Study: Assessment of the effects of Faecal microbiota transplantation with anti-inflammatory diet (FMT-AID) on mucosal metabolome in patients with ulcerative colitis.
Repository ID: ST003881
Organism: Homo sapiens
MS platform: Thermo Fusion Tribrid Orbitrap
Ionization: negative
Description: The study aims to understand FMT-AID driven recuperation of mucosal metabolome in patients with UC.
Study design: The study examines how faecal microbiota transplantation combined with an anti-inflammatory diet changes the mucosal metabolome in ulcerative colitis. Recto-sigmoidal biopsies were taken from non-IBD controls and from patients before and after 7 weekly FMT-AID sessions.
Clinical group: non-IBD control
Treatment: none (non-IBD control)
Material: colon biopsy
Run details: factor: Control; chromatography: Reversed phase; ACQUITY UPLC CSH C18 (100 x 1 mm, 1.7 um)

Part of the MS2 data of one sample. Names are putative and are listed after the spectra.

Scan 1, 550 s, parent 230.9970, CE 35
151.0397/100.0 <C8H7O3- loss of SO3>;92.0264/29.4 <C6H4O-•>;136.0162/17.4 <C7H4O3-•>;230.9967/6.3 <C8H7O6S- (precursor)>;184.9500/2.8;110.9753/2.8;140.9600/2.2;156.9549/1.9
96.9598/1.3;79.9570/1.2
Scan 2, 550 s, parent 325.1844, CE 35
325.1840/100.0 <C18H29O3S- (precursor)>;183.0118/55.8 <C8H7O3S->;184.0198/6.0 <C8H8O3S-•>;171.1022/3.1 <C9H15O3->;281.1751/2.6;170.0038/2.5;59.0135/2.2 <C2H3O2->;197.0274/2.0
211.0971/1.6;167.1072/1.6;237.1860/1.3;79.9571/1.3;292.7000/1.1;99.0812/1.1;54.9491/1.0;56.9525/0.9
56.9350/0.9;145.1147/0.9;196.2294/0.9
Scan 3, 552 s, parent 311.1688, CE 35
311.1684/100.0 <C17H27O3S- (precursor)>;183.0119/54.8 <C8H7O3S->;174.9558/12.5;146.9608/8.3;184.0197/7.9 <C8H8O3S-•>;79.9570/2.2;197.0278/1.7;99.0636/1.2
118.9660/1.1;265.1595/1.1;188.0328/1.1;170.0038/1.1;66.9766/1.1;70.0447/1.0
Scan 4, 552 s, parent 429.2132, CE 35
247.1700/100.0 <C16H23O2->;291.1598/70.8 <C17H23O4->;99.0085/63.5 <C4H3O3->;190.0996/51.5 <C12H14O2-•>;248.1741/4.5;191.0556/4.4 <C7H11O6->;219.1752/4.0 <C15H23O->;109.1506/3.3
162.1051/3.2;289.8611/3.1;73.0290/3.1;59.0134/3.1;141.1241/2.8
Scan 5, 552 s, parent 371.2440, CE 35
371.2429/100.0 <C20H35O6- (precursor)>;167.1077/54.3 <C10H15O2->;297.2071/29.7 <C17H29O4- loss of C3H6O2>;129.0917/26.6 <C7H13O2->;279.1979/23.3;139.1123/16.8 <C9H15O->;113.0968/16.6 <C7H13O->;301.0446/14.7
294.0168/13.8;281.2129/13.6;150.1664/12.5;129.9804/12.1;96.9607/11.0
Scan 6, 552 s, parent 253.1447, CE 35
207.1387/100.0 <C13H19O2- loss of CH2O2>;253.1441/67.8 <C14H21O4- (precursor)>;79.9570/12.5;96.9599/11.3;58.9303/9.9;219.1858/9.4;90.0448/9.0
Scan 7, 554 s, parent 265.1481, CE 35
96.9598/100.0 <HO4S->;265.1476/39.3 <C12H25O4S- (precursor)>;79.9570/6.9;86.1141/3.0;78.0244/2.7
Scan 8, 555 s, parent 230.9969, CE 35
151.0397/100.0 <C8H7O3- loss of SO3>;92.0264/28.9 <C6H4O-•>;136.0162/17.4 <C7H4O3-•>;230.9967/6.1 <C8H7O6S- (precursor)>;184.9498/4.5;156.9549/4.1;110.9754/3.2;140.9602/2.2
79.9570/1.6;96.9599/1.4;80.9649/1.1
Scan 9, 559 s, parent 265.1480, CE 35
96.9598/100.0 <HO4S->;265.1476/37.6 <C12H25O4S- (precursor)>;79.9570/4.5;226.2809/2.6;207.8929/2.2;174.0564/2.2;75.9128/2.2;105.0694/2.2
146.9558/2.1
Scan 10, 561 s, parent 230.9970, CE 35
151.0397/100.0 <C8H7O3- loss of SO3>;92.0264/29.0 <C6H4O-•>;136.0162/17.7 <C7H4O3-•>;230.9967/6.0 <C8H7O6S- (precursor)>;184.9503/3.0;110.9753/2.7;156.9551/2.0;96.9597/1.9
79.9570/1.8;140.9603/1.4
Scan 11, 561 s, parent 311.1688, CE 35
311.1685/100.0 <C17H27O3S- (precursor)>;183.0118/56.4 <C8H7O3S->;184.0200/8.3 <C8H8O3S-•>;174.9558/5.1;146.9609/4.6;197.0277/4.1 <C9H9O3S->;170.0040/2.1;198.0350/1.4
119.0499/1.4;79.9569/1.1;168.1819/0.8;119.0725/0.8;114.0047/0.8;93.9891/0.8;142.0363/0.8;90.9662/0.7
77.9189/0.7;56.9706/0.7
Scan 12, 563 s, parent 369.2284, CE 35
169.0867/100.0 <C9H13O3->;195.1023/44.8 <C11H15O3->;369.2281/35.6 <C20H33O6- (precursor)>;125.0968/15.7 <C8H13O- (piece *C=CC(O)CCCCC)>;59.0136/12.7 <C2H3O2- acetate or sugar cross-ring ion>;69.0343/11.4 <C4H5O->;163.1123/9.4;245.1909/7.4
83.0499/6.4;151.1120/5.0 <C10H15O->;177.0916/4.7 <C11H13O2->;73.0291/4.5;289.1805/4.5 <C18H25O3- loss of C2H8O3>;71.0134/4.0;127.0763/3.9;142.9403/3.8
289.8948/3.7;224.0578/3.7;141.0915/3.6 <C8H13O2->;73.9161/3.5;71.0644/3.4
Scan 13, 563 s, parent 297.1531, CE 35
297.1527/100.0 <C16H25O3S- (precursor)>;183.0119/54.4 <C8H7O3S->;184.0197/7.2 <C8H8O3S-•>;79.9568/4.2;170.0041/2.6;50.9119/2.6;94.9997/2.5;71.9842/2.5
164.0474/2.4;89.0869/2.3;93.1302/2.2
Scan 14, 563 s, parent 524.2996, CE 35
152.9955/100.0 <C3H6O5P->;78.9587/38.9 <O3P->;437.2670/24.3 <C21H42O7P- loss of C3H5NO2>;524.2990/7.2 <C24H47NO9P- (precursor)>;96.9692/3.6;171.0060/2.9 <C3H8O6P->;283.2637/1.9 <C18H35O2->;327.2332/1.8
362.0480/1.2;356.2948/1.1;109.8768/1.0
Scan 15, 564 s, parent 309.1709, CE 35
99.0084/100.0 <C4H3O3->;209.1544/38.7 <C13H21O2->;152.0839/15.2 <C9H12O2-•>;309.1714/10.3 <C17H25O5- (precursor)>;95.0136/10.1 <C5H3O2->;167.1074/8.6 <C10H15O2->;265.1806/8.3 <C16H25O3- loss of CO2>;96.9598/7.2
208.1105/6.4;55.0187/6.0 <C3H3O->;137.0604/5.7 <C8H9O2->;117.0191/4.0 <C4H5O4->;73.0292/3.9;153.0916/3.8;221.1905/3.4;110.0369/2.6
247.1693/2.4;190.0990/2.4;90.9857/2.0;151.0399/1.6;80.9648/1.6;182.2113/1.5;208.1008/1.5;264.8053/1.4
57.0713/1.4;289.0817/1.4;79.8988/1.3
Scan 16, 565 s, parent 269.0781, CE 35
269.0776/100.0 <C11H13N2O6- (precursor)>;72.9928/69.1 <C2HO3->;223.0727/17.6 <C10H11N2O4- loss of CH2O2>;134.0608/13.4 <C8H8NO->;65.9983/12.0 <C3NO->;107.0374/11.2 <C6H5NO-•>;222.0772/10.9;148.0764/10.2 <C9H10NO->
162.0559/10.1 <C9H8NO2->;177.0795/7.7 <C10H11NO2-•>;193.0746/7.2 <C10H11NO3-•>;150.0563/6.2 <C8H8NO2->;195.1390/5.5;161.0482/5.4;178.0508/5.1 <C9H8NO3- loss of C2H5NO3>;59.0875/3.6
150.0933/3.6;176.0717/3.5 <C10H10NO2- loss of CH3NO4>;82.9710/3.1
Scan 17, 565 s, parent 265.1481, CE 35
96.9598/100.0 <HO4S->;265.1474/38.5 <C12H25O4S- (precursor)>;79.9570/5.4;256.0531/1.4;142.1729/1.2;213.1081/1.2;200.8472/1.2;133.9604/1.1
256.0372/1.1
Scan 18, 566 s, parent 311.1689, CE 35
311.1684/100.0 <C17H27O3S- (precursor)>;183.0118/54.6 <C8H7O3S->;184.0198/8.1 <C8H8O3S-•>;174.9557/7.4;146.9608/5.1;197.0275/2.1;170.0040/1.9;198.0352/1.2
79.9571/1.1;119.0498/1.1;118.9659/0.9;225.0584/0.6

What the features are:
1 (230.9970): Ion C8H7O6S-, likely [M-H]- of C8H8O6S; structure open. (p = 1.00).
Ranked candidates for C8H8O6S [M-H]-: methyl-4-hydroxybenzoate O-sulfate, COC(=O)c1ccc(OS(=O)(=O)O)cc1 (49%); Vanillin-4-sulfate, COc1cc(C=O)ccc1OS(=O)(=O)O (4%); COC(=O)c1cccc(OS(=O)(=O)O)c1 (in silico) (3%); none of these (44%)
2 (325.1844): Ion C18H29O3S-, likely [M-H]- of C18H30O3S; structure open. Class: Benzene and substituted derivatives.
Ranked candidates for C18H30O3S [M-H]-: 4-dodecan-2-ylbenzenesulfonic acid, CCCCCCCCCCC(C)c1ccc(S(=O)(=O)O)cc1 (24%); 4-dodecan-3-ylbenzenesulfonic acid, CCCCCCCCCC(CC)c1ccc(S(=O)(=O)O)cc1 (23%); Dodecylbenzenesulfonic acid, CCCCCCCCCCCCc1ccc(S(=O)(=O)O)cc1 (5%); none of these (48%)
3 (311.1688): Ion C17H27O3S-, likely [M-H]- of C17H28O3S; structure open.
Ranked candidates for C17H28O3S [M-H]-: 4-undecan-3-ylbenzenesulfonic acid, CCCCCCCCC(CC)c1ccc(S(=O)(=O)O)cc1 (12%); 4-undecan-6-ylbenzenesulfonic acid, CCCCCC(CCCCC)c1ccc(S(=O)(=O)O)cc1 (11%); 4-undecan-2-ylbenzenesulfonic acid, CCCCCCCCCC(C)c1ccc(S(=O)(=O)O)cc1 (6%); C11-LAS, CCCCCCC(CCCC)c1ccc(S(=O)(=O)O)cc1 (5%); none of these (66%)
4 (429.2132): Tentative composition C21H33O9-.
5 (371.2440): Composition C20H35O6-; not identified further.
6 (253.1447): Composition C14H21O4-; not identified further.
7 (265.1481): Ion C12H25O4S-, likely [M-H]- of C12H26O4S; structure open. (p = 0.91).
Ranked candidates for C12H26O4S [M-H]-: Dodecyl sulfate, CCCCCCCCCCCCOS(=O)(=O)O (30%); dodecan-5-yl hydrogen sulfate, CCCCCCCC(CCCC)OS(=O)(=O)O (8%); dodecan-6-yl hydrogen sulfate, CCCCCCC(CCCCC)OS(=O)(=O)O (6%); 7-methylundecyl hydrogen sulfate, CCCCC(C)CCCCCCOS(=O)(=O)O (5%); 5-methylundecyl hydrogen sulfate, CCCCCCC(C)CCCCOS(=O)(=O)O (5%); none of these (46%)
8 (230.9969): Ion C8H7O6S-, likely [M-H]- of C8H8O6S; structure open. (p = 0.99).
Ranked candidates for C8H8O6S [M-H]-: methyl-4-hydroxybenzoate O-sulfate, COC(=O)c1ccc(OS(=O)(=O)O)cc1 (27%); Vanillin-4-sulfate, COc1cc(C=O)ccc1OS(=O)(=O)O (4%); COC(=O)c1cccc(OS(=O)(=O)O)c1 (in silico) (4%); none of these (65%)
9 (265.1480): Ion C12H25O4S-, likely [M-H]- of C12H26O4S; structure open. Class: Organic sulfuric acids and derivatives.
Ranked candidates for C12H26O4S [M-H]-: Dodecyl sulfate, CCCCCCCCCCCCOS(=O)(=O)O (30%); dodecan-5-yl hydrogen sulfate, CCCCCCCC(CCCC)OS(=O)(=O)O (6%); dodecan-6-yl hydrogen sulfate, CCCCCCC(CCCCC)OS(=O)(=O)O (6%); dodecan-4-yl hydrogen sulfate, CCCCCCCCC(CCC)OS(=O)(=O)O (5%); none of these (53%)
10 (230.9970): Ion C8H7O6S-, likely [M-H]- of C8H8O6S; structure open.
Ranked candidates for C8H8O6S [M-H]-: methyl-4-hydroxybenzoate O-sulfate, COC(=O)c1ccc(OS(=O)(=O)O)cc1 (49%); Vanillin-4-sulfate, COc1cc(C=O)ccc1OS(=O)(=O)O (4%); COC(=O)c1cccc(OS(=O)(=O)O)c1 (in silico) (3%); none of these (44%)
11 (311.1688): Ion C17H27O3S-, likely [M-H]- of C17H28O3S; structure open. Class: Benzene and substituted derivatives. (p = 0.98).
Ranked candidates for C17H28O3S [M-H]-: 4-undecan-3-ylbenzenesulfonic acid, CCCCCCCCC(CC)c1ccc(S(=O)(=O)O)cc1 (13%); 4-undecan-6-ylbenzenesulfonic acid, CCCCCC(CCCCC)c1ccc(S(=O)(=O)O)cc1 (11%); C11-LAS, CCCCCCC(CCCC)c1ccc(S(=O)(=O)O)cc1 (7%); 4-undecan-2-ylbenzenesulfonic acid, CCCCCCCCCC(C)c1ccc(S(=O)(=O)O)cc1 (7%); none of these (62%)
12 (369.2284): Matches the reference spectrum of TXB2. Formula C20H34O6, ion [M-H]-, structure C(O)(C=CC1OC(O)CC(O)C1CC=CCCCC(=O)O)CCCCC. Class: Fatty Acyls.
13 (297.1531): Ion C16H25O3S-, likely [M-H]- of C16H26O3S; structure open. Class: Benzene and substituted derivatives.
Ranked candidates for C16H26O3S [M-H]-: 4-decan-3-ylbenzenesulfonic acid, CCCCCCCC(CC)c1ccc(S(=O)(=O)O)cc1 (18%); 4-decan-2-ylbenzenesulfonic acid, CCCCCCCCC(C)c1ccc(S(=O)(=O)O)cc1 (7%); 4-decylbenzenesulfonic acid, CCCCCCCCCCc1ccc(S(=O)(=O)O)cc1 (5%); 4-decan-5-ylbenzenesulfonic acid, CCCCCC(CCCC)c1ccc(S(=O)(=O)O)cc1 (4%); C10-LAS, CCCCCCC(CCC)c1ccc(S(=O)(=O)O)cc1 (4%); none of these (62%)
14 (524.2996): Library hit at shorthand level: LPS 18:0 | C24H48NO9P | [M-H]-.
15 (309.1709): Composition C17H25O5-; not identified further. (p = 1.00)
16 (269.0781): Composition C11H13N2O6-; not identified further.
17 (265.1481): Dodecyl sulfate, CCCCCCCCCCCCOS(=O)(=O)O or a close isomer (C12H26O4S, [M-H]-). Class: Organic sulfuric acids and derivatives. (p = 0.97).
Ranked candidates for C12H26O4S [M-H]-: Dodecyl sulfate, CCCCCCCCCCCCOS(=O)(=O)O (97%); none of these (3%)
18 (311.1689): Ion C17H27O3S-, likely [M-H]- of C17H28O3S; structure open. Class: Benzene and substituted derivatives. (p = 1.00).
Ranked candidates for C17H28O3S [M-H]-: 4-undecan-3-ylbenzenesulfonic acid, CCCCCCCCC(CC)c1ccc(S(=O)(=O)O)cc1 (12%); 4-undecan-6-ylbenzenesulfonic acid, CCCCCC(CCCCC)c1ccc(S(=O)(=O)O)cc1 (11%); 4-undecan-2-ylbenzenesulfonic acid, CCCCCCCCCC(C)c1ccc(S(=O)(=O)O)cc1 (6%); C11-LAS, CCCCCCC(CCCC)c1ccc(S(=O)(=O)O)cc1 (5%); none of these (66%)
